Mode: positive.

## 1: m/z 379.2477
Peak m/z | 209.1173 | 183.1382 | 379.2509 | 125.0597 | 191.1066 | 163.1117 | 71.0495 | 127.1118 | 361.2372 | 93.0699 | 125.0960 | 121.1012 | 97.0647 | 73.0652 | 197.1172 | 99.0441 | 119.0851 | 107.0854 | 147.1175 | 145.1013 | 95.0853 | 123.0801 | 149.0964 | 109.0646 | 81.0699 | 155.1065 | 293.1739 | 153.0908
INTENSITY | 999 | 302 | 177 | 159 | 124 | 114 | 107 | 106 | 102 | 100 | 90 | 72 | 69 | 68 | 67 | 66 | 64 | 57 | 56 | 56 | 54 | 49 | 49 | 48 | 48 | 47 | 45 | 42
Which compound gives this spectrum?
Composition C22H35O5+; not identified further. RT = 250 s.
Fragment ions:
  m/z 71.0495 C4H7O+
  m/z 73.0652 C4H9O+
  m/z 81.0699 C6H9+
  m/z 93.0699 C7H9+
  m/z 95.0853 C7H11+
  m/z 97.0647 C6H9O+
  m/z 99.0441 C5H7O2+
  m/z 107.0854 C8H11+
  m/z 109.0646 C7H9O+
  m/z 119.0851 C9H11+
  m/z 121.1012 C9H13+
  m/z 123.0801 C8H11O+
  m/z 125.0597 C7H9O2+
  m/z 125.0960 C8H13O+
  m/z 127.1118 C8H15O+
  m/z 145.1013 C11H13+
  m/z 147.1175 C11H15+
  m/z 149.0964 C10H13O+
  m/z 153.0908 C9H13O2+
  m/z 155.1065 C9H15O2+
  m/z 163.1117 C11H15O+
  m/z 183.1382 C11H19O2+
  m/z 191.1066 C12H15O2+
  m/z 197.1172 C11H17O3+
  m/z 209.1173 C12H17O3+
  m/z 293.1739 C17H25O4+ (C5H10O lost)
  m/z 361.2372 C22H33O4+ (H2O lost)
  m/z 379.2509 C22H35O5+ precursor

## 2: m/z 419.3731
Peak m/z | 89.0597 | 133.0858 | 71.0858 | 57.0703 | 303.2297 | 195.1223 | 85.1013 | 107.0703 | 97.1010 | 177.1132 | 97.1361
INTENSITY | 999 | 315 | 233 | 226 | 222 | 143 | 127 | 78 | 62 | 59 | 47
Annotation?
C24H51O5+; most likely C24H50O5 as [M+H]+. No structure assigned. RT = 420 s.
Structure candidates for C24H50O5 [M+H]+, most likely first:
  2-[2-[2-(2-hexadecoxyethoxy)ethoxy]ethoxy]ethanol, CCCCCCCCCCCCCCCCOCCOCCOCCOCCO, p=49%
  something else, p=51%
Fragment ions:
  m/z 57.0703 C4H9+
  m/z 71.0858 C5H11+
  m/z 85.1013 C6H13+
  m/z 97.1010 C7H13+
  m/z 107.0703 C4H11O3+
  m/z 195.1223 C8H19O5+

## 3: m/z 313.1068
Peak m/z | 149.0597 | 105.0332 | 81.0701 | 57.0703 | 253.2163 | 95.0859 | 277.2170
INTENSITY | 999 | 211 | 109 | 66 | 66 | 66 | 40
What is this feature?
C18H17O5+; most likely C18H16O5 as [M+H]+. No structure assigned. RT = 278 s.
Fragment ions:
  m/z 57.0703 C4H9+
  m/z 81.0701 C6H9+
  m/z 95.0859 C7H11+
  m/z 105.0332 C7H5O+
  m/z 149.0597 C9H9O2+

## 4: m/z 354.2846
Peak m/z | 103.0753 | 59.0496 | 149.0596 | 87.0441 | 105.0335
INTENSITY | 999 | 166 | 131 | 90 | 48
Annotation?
C17H40NO6+; most likely C17H36O6 as [M+NH4]+. No structure assigned. Likely class: Organooxygen compounds. RT = 290 s.
Structure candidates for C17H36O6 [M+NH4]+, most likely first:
  CCCCOCCOCCOCOCCOCCOCCCC, p=42%
  something else, p=58%
Fragment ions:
  m/z 59.0496 C3H7O+
  m/z 87.0441 C4H7O2+
  m/z 103.0753 C5H11O2+
  m/z 105.0335 C7H5O+

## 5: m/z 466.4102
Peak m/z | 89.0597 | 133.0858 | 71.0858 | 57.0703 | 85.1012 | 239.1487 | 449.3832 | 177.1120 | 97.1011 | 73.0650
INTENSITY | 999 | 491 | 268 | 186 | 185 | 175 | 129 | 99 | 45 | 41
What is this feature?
C25H56NO6+; most likely C25H52O6 as [M+NH4]+. No structure assigned. Likely class: Organooxygen compounds. RT = 404 s.
Structure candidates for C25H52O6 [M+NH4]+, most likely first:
  CCCCCCCCCCCCCCCOCCOCCOCCOCCOCCO, p=30%
  something else, p=70%
Fragment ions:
  m/z 57.0703 C4H9+
  m/z 71.0858 C5H11+
  m/z 73.0650 C4H9O+
  m/z 85.1012 C6H13+
  m/z 97.1011 C7H13+
  m/z 239.1487 C10H23O6+
  m/z 449.3832 C25H53O6+ (NH3 lost)

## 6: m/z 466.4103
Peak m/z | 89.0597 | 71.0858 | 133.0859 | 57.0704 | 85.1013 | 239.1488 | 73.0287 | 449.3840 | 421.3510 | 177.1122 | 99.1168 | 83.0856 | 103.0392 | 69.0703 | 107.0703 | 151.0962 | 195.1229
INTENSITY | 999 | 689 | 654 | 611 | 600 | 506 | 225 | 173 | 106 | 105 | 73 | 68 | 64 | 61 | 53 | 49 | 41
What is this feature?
C25H56NO6+; most likely C25H52O6 as [M+NH4]+. No structure assigned. Likely class: Organooxygen compounds. RT = 375 s.
Structure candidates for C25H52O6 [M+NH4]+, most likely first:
  CCCCCCCCCCCCCCCOCCOCCOCCOCCOCCO, p=30%
  something else, p=70%
Fragment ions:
  m/z 57.0704 C4H9+
  m/z 69.0703 C5H9+
  m/z 71.0858 C5H11+
  m/z 73.0287 C3H5O2+
  m/z 83.0856 C6H11+
  m/z 85.1013 C6H13+
  m/z 99.1168 C7H15+
  m/z 103.0392 C4H7O3+
  m/z 107.0703 C4H11O3+
  m/z 151.0962 C6H15O4+
  m/z 195.1229 C8H19O5+
  m/z 239.1488 C10H23O6+
  m/z 449.3840 C25H53O6+ (NH3 lost)

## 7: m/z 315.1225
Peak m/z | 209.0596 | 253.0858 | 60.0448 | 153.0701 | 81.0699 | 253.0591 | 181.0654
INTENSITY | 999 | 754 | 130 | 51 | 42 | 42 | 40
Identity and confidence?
C18H19O5+; most likely C18H18O5 as [M+H]+. No structure assigned. Likely class: Benzene and substituted derivatives. RT = 240 s.
Structure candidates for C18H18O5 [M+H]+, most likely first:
  O=C(OCCOCCO)c1ccc(C(=O)c2ccccc2)cc1 (in silico), p=13%
  something else, p=87%
Fragment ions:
  m/z 81.0699 C6H9+
  m/z 153.0701 C12H9+
  m/z 181.0654 C13H9O+
  m/z 209.0596 C14H9O2+
  m/z 253.0858 C16H13O3+ (C2H6O2 lost)

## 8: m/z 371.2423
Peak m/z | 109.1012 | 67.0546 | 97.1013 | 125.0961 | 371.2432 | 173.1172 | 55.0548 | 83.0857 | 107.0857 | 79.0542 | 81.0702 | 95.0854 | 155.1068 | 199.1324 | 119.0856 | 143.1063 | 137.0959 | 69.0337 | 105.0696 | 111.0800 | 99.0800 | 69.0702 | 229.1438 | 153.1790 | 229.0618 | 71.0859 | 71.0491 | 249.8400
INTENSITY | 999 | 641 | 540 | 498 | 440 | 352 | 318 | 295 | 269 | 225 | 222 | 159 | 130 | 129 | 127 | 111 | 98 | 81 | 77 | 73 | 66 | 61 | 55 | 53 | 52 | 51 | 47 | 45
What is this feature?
C20H35O6+; most likely C20H34O6 as [M+H]+. No structure assigned. RT = 243 s.
Fragment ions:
  m/z 55.0548 C4H7+
  m/z 67.0546 C5H7+
  m/z 69.0337 C4H5O+
  m/z 69.0702 C5H9+
  m/z 71.0491 C4H7O+
  m/z 71.0859 C5H11+
  m/z 79.0542 C6H7+
  m/z 81.0702 C6H9+
  m/z 83.0857 C6H11+
  m/z 95.0854 C7H11+
  m/z 97.1013 C7H13+
  m/z 99.0800 C6H11O+
  m/z 105.0696 C8H9+
  m/z 107.0857 C8H11+
  m/z 109.1012 C8H13+
  m/z 111.0800 C7H11O+
  m/z 119.0856 C9H11+
  m/z 125.0961 C8H13O+
  m/z 137.0959 C9H13O+
  m/z 143.1063 C8H15O2+
  m/z 155.1068 C9H15O2+
  m/z 173.1172 C9H17O3+
  m/z 199.1324 C11H19O3+
  m/z 229.1438 C12H21O4+
  m/z 371.2432 C20H35O6+ precursor

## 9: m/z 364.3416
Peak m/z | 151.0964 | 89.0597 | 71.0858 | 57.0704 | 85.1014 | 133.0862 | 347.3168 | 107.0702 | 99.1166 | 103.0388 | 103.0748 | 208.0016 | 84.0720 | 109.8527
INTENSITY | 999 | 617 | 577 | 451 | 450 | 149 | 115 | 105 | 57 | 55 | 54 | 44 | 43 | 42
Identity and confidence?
C20H46NO4+; most likely C20H42O4 as [M+NH4]+. No structure assigned. Likely class: Organooxygen compounds. RT = 365 s.
Structure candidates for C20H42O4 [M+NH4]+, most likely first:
  2-[2-(2-tetradecoxyethoxy)ethoxy]ethanol, CCCCCCCCCCCCCCOCCOCCOCCO, p=44%
  something else, p=56%
Fragment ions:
  m/z 57.0704 C4H9+
  m/z 71.0858 C5H11+
  m/z 85.1014 C6H13+
  m/z 99.1166 C7H15+
  m/z 103.0388 C4H7O3+
  m/z 103.0748 C5H11O2+
  m/z 107.0702 C4H11O3+
  m/z 151.0964 C6H15O4+

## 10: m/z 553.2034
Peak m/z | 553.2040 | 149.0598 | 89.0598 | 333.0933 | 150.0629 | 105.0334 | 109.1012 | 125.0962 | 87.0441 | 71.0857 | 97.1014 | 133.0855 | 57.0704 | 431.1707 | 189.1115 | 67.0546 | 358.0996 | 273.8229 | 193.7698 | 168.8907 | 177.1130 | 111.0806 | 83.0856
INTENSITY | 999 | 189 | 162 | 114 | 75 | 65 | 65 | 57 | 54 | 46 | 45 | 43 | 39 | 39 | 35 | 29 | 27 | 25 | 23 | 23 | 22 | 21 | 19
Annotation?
C28H34NaO10+; most likely C28H34O10 as [M+Na]+. No structure assigned. This ion alone may not settle the call. RT = 321 s.
Fragment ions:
  m/z 57.0704 C4H9+
  m/z 67.0546 C5H7+
  m/z 71.0857 C5H11+
  m/z 83.0856 C6H11+
  m/z 87.0441 C4H7O2+
  m/z 89.0598 C4H9O2+
  m/z 97.1014 C7H13+
  m/z 105.0334 C7H5O+
  m/z 109.1012 C8H13+
  m/z 111.0806 C7H11O+
  m/z 125.0962 C8H13O+
  m/z 133.0855 C6H13O3+
  m/z 149.0598 C9H9O2+
  m/z 177.1130 C8H17O4+
  m/z 189.1115 C9H17O4+
  m/z 431.1707 C23H27O8+
  m/z 553.2040 C28H34NaO10+ precursor

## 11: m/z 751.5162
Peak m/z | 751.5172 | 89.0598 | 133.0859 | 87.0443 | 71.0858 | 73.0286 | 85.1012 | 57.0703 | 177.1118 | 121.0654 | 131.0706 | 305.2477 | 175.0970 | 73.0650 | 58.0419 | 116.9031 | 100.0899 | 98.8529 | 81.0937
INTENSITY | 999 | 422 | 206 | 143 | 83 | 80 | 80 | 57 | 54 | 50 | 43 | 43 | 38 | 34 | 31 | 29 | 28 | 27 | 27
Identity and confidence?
C37H76NaO13+; most likely C37H76O13 as [M+Na]+. No structure assigned. Likely class: Organooxygen compounds. This ion alone may not settle the call. RT = 344 s.
Fragment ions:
  m/z 57.0703 C4H9+
  m/z 71.0858 C5H11+
  m/z 73.0286 C3H5O2+
  m/z 73.0650 C4H9O+
  m/z 85.1012 C6H13+
  m/z 87.0443 C4H7O2+
  m/z 89.0598 C4H9O2+
  m/z 121.0654 C8H9O+
  m/z 131.0706 C6H11O3+
  m/z 133.0859 C6H13O3+
  m/z 175.0970 C8H15O4+
  m/z 177.1118 C8H17O4+
  m/z 305.2477 C20H33O2+
  m/z 751.5172 C37H76NaO13+ precursor

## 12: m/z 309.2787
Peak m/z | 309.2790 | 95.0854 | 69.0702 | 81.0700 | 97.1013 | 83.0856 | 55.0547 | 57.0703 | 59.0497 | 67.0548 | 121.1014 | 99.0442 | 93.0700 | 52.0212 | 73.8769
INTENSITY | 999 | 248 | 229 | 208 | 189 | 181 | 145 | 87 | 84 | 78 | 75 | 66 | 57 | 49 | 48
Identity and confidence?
Composition C20H37O2+; not identified further. RT = 408 s.
Fragment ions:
  m/z 55.0547 C4H7+
  m/z 57.0703 C4H9+
  m/z 59.0497 C3H7O+
  m/z 67.0548 C5H7+
  m/z 69.0702 C5H9+
  m/z 81.0700 C6H9+
  m/z 83.0856 C6H11+
  m/z 93.0700 C7H9+
  m/z 95.0854 C7H11+
  m/z 97.1013 C7H13+
  m/z 99.0442 C5H7O2+
  m/z 121.1014 C9H13+
  m/z 309.2790 C20H37O2+ precursor

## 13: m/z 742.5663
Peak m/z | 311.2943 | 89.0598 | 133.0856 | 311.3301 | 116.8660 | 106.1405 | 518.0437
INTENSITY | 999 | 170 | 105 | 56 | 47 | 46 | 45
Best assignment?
C38H80NO12+; most likely C38H76O12 as [M+NH4]+. No structure assigned. RT = 424 s.
Structure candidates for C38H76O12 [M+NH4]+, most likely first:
  CCCCCCCCCCCCCCCCCC(=O)OCCOCCOCCOCCOCCOCCOCCOCCOCCOCCO, p=51%
  something else, p=49%
Fragment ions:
  m/z 89.0598 C4H9O2+
  m/z 133.0856 C6H13O3+
  m/z 311.2943 C20H39O2+
  m/z 311.3301 C21H43O+

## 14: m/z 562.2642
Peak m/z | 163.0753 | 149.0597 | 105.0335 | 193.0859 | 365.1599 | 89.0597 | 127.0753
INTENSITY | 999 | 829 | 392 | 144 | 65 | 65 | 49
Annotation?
C29H40NO10+; most likely C29H36O10 as [M+NH4]+. No structure assigned. Likely class: Benzene and substituted derivatives. RT = 336 s.
Fragment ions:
  m/z 89.0597 C4H9O2+
  m/z 105.0335 C7H5O+
  m/z 127.0753 C7H11O2+
  m/z 149.0597 C9H9O2+
  m/z 163.0753 C10H11O2+
  m/z 193.0859 C11H13O3+
  m/z 365.1599 C19H25O7+

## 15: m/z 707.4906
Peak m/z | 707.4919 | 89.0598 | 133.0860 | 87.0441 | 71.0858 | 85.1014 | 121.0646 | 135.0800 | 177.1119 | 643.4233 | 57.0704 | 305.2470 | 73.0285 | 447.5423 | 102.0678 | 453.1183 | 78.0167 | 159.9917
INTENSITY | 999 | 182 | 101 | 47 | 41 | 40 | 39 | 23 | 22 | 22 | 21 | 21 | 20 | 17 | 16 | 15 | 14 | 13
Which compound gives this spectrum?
C35H72NaO12+; most likely C35H72O12 as [M+Na]+. No structure assigned. Likely class: Organooxygen compounds. This ion alone may not settle the call. RT = 345 s.
Fragment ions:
  m/z 57.0704 C4H9+
  m/z 71.0858 C5H11+
  m/z 73.0285 C3H5O2+
  m/z 85.1014 C6H13+
  m/z 87.0441 C4H7O2+
  m/z 89.0598 C4H9O2+
  m/z 121.0646 C8H9O+
  m/z 133.0860 C6H13O3+
  m/z 135.0800 C9H11O+
  m/z 177.1119 C8H17O4+
  m/z 305.2470 C20H33O2+
  m/z 707.4919 C35H72NaO12+ precursor

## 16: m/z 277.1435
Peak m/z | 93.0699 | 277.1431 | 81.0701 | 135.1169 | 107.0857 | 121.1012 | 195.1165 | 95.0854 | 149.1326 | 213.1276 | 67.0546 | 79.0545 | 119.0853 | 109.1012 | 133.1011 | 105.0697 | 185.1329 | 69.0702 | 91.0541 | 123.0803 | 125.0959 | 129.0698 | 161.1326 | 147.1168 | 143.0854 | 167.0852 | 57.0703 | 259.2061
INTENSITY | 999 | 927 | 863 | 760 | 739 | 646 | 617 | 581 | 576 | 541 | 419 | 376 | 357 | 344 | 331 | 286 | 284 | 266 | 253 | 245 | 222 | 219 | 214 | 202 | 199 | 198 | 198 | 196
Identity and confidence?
Ion formula probably C16H21O4+. RT = 252 s.
Fragment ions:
  m/z 57.0703 C4H9+
  m/z 67.0546 C5H7+
  m/z 69.0702 C5H9+
  m/z 79.0545 C6H7+
  m/z 81.0701 C6H9+
  m/z 91.0541 C7H7+
  m/z 93.0699 C7H9+
  m/z 95.0854 C7H11+
  m/z 105.0697 C8H9+
  m/z 107.0857 C8H11+
  m/z 109.1012 C8H13+
  m/z 119.0853 C9H11+
  m/z 121.1012 C9H13+
  m/z 123.0803 C8H11O+
  m/z 125.0959 C8H13O+
  m/z 129.0698 C10H9+
  m/z 133.1011 C10H13+
  m/z 135.1169 C10H15+
  m/z 143.0854 C11H11+
  m/z 147.1168 C11H15+
  m/z 149.1326 C11H17+
  m/z 161.1326 C12H17+
  m/z 167.0852 C13H11+
  m/z 185.1329 C14H17+ (C2H4O4 lost)
  m/z 195.1165 C15H15+ (CH6O4 lost)
  m/z 213.1276 C15H17O+ (CH2O2 + H2O lost)
  m/z 277.1431 C16H21O4+ precursor

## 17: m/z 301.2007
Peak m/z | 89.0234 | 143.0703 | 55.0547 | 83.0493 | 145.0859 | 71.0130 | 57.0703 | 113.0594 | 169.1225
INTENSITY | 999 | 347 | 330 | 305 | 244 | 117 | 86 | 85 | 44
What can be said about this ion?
Composition C16H29O5+; not identified further. RT = 286 s.
Structure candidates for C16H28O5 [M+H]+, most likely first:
  C=C(C)COC(CC(=O)OCCCC)C(=O)OCCCC (in silico), p=7%
  C=CCCOC(CC(=O)OCCCC)C(=O)OCCCC (in silico), p=3%
  something else, p=90%
Fragment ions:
  m/z 55.0547 C4H7+
  m/z 57.0703 C4H9+
  m/z 71.0130 C3H3O2+
  m/z 83.0493 C5H7O+
  m/z 89.0234 C3H5O3+
  m/z 113.0594 C6H9O2+
  m/z 143.0703 C7H11O3+
  m/z 145.0859 C7H13O3+
  m/z 169.1225 C10H17O2+

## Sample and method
Sample origin: Homo sapiens
Mass spectrometer: Q Exactive
Clinical group: Staphylococcus aureus device infection
Time: day 12
Extract: ethanol-water (1:1)
Method: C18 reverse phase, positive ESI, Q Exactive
Material: nasal cavity swab
Treatment: bacteriophage therapy with antibiotics
Study: Bacteriophage
Accession: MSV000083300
